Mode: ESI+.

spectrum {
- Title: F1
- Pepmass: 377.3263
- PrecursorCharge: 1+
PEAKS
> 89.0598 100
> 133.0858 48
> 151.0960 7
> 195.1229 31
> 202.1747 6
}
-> C21H45O5+; most likely C21H44O5 as [M+H]+. No structure assigned. Class: Organooxygen compounds. It comes off at 7.2 min.
Peak formulas, by exact mass: 195.1229 C8H19O5+; 151.0960 C6H15O4+
Structure candidates for C21H44O5 [M+H]+, most likely first: 0.46 2-[2-[2-(2-tridecoxyethoxy)ethoxy]ethoxy]ethanol, CCCCCCCCCCCCCOCCOCCOCCOCCO; 0.54 other

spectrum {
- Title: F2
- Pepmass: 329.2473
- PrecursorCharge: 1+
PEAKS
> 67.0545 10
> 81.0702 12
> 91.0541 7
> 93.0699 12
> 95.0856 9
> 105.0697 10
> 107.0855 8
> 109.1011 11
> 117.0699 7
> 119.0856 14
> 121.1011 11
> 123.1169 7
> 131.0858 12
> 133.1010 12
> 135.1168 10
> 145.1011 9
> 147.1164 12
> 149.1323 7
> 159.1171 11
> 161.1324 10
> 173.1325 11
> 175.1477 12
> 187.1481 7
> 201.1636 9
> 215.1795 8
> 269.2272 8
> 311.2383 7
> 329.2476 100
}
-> Composition C22H33O2+; not identified further. Class: Fatty Acyls. It comes off at 7.5 min.
Peak formulas, by exact mass: 329.2476 precursor; 311.2383 C22H31O+; 269.2272 C20H29+; 215.1795 C16H23+; 201.1636 C15H21+; 187.1481 C14H19+; 175.1477 C13H19+; 173.1325 C13H17+; 161.1324 C12H17+; 159.1171 C12H15+; 149.1323 C11H17+; 147.1164 C11H15+; 145.1011 C11H13+; 135.1168 C10H15+; 133.1010 C10H13+; 131.0858 C10H11+; 123.1169 C9H15+; 121.1011 C9H13+; 119.0856 C9H11+; 117.0699 C9H9+; 109.1011 C8H13+; 107.0855 C8H11+; 105.0697 C8H9+; 95.0856 C7H11+; 93.0699 C7H9+; 91.0541 C7H7+; 81.0702 C6H9+; 67.0545 C5H7+

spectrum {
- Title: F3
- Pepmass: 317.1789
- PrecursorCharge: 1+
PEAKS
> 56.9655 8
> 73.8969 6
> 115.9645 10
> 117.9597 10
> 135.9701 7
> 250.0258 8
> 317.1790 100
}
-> Unknown. It comes off at 7.3 min.

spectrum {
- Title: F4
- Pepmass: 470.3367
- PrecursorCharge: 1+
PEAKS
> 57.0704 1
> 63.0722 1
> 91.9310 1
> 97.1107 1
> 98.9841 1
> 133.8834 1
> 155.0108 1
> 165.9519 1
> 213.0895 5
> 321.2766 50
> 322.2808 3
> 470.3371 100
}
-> Unassigned. It comes off at 7.3 min.

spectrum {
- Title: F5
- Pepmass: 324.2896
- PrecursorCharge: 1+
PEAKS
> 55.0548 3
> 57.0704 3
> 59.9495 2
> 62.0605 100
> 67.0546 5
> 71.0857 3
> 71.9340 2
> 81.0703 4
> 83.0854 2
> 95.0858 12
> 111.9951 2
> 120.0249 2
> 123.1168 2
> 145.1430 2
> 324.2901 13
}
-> [M+H]+ of NAE 18:2, C20H37NO2. It comes off at 7.4 min.
Peak formulas, by exact mass: 324.2901 precursor; 95.0858 C7H11+; 81.0703 C6H9+; 67.0546 C5H7+; 62.0605 C2H8NO+

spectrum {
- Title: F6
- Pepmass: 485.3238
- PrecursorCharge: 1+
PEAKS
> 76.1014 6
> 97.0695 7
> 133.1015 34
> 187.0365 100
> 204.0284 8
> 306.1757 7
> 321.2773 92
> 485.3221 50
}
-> Unassigned. It comes off at 7.3 min.

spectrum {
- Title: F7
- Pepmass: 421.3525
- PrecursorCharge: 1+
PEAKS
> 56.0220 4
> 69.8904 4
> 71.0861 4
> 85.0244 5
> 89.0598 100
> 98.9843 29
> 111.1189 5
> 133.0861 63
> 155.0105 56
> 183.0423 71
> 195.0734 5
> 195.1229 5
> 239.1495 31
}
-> C23H49O6+; most likely C23H48O6 as [M+H]+. No structure assigned. Class: Organooxygen compounds. It comes off at 7.2 min.
Peak formulas, by exact mass: 239.1495 C10H23O6+; 195.1229 C8H19O5+; 71.0861 C5H11+
Structure candidates for C23H48O6 [M+H]+, most likely first: 0.12 2-[2-[2-[2-(2-tridecoxyethoxy)ethoxy]ethoxy]ethoxy]ethanol, CCCCCCCCCCCCCOCCOCCOCCOCCOCCO; 0.03 CCCCCCCCCCCC(C)OCCOCCOCCOCCOCCO (in silico); 0.85 other

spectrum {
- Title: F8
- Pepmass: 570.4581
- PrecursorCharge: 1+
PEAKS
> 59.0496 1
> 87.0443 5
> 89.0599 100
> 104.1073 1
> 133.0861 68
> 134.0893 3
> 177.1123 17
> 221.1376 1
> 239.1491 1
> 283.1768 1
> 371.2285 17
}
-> C29H64NO9+; most likely C29H60O9 as [M+NH4]+. No structure assigned. Class: Organooxygen compounds. It comes off at 7.1 min.
Peak formulas, by exact mass: 371.2285 C16H35O9+; 177.1123 C8H17O4+; 133.0861 C6H13O3+; 89.0599 C4H9O2+; 87.0443 C4H7O2+
Structure candidates for C29H60O9 [M+NH4]+, most likely first: 0.26 CCCCCCCCCCCC(C)OCCOCCOCCOCCOCCOCCOCCOCCO; 0.14 CCCCCCCCCCCCCOCCOCCOCCOCCOCCOCCOCCOCCO; 0.04 CCCCCCCCCCC(CC)OCCOCCOCCOCCOCCOCCOCCOCCO (in silico); 0.03 CCCCCCC(CCCCCC)OCCOCCOCCOCCOCCOCCOCCOCCO (in silico); 0.53 other

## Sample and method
Species: Mus musculus
Instrument: Q Exactive
Preparation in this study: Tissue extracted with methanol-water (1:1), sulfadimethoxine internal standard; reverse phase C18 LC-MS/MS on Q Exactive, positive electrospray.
Material: caecum
Method: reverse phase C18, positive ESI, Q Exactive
Extract: methanol-water (1:1)
Project: ABX 3D Mouse Plates 1-16
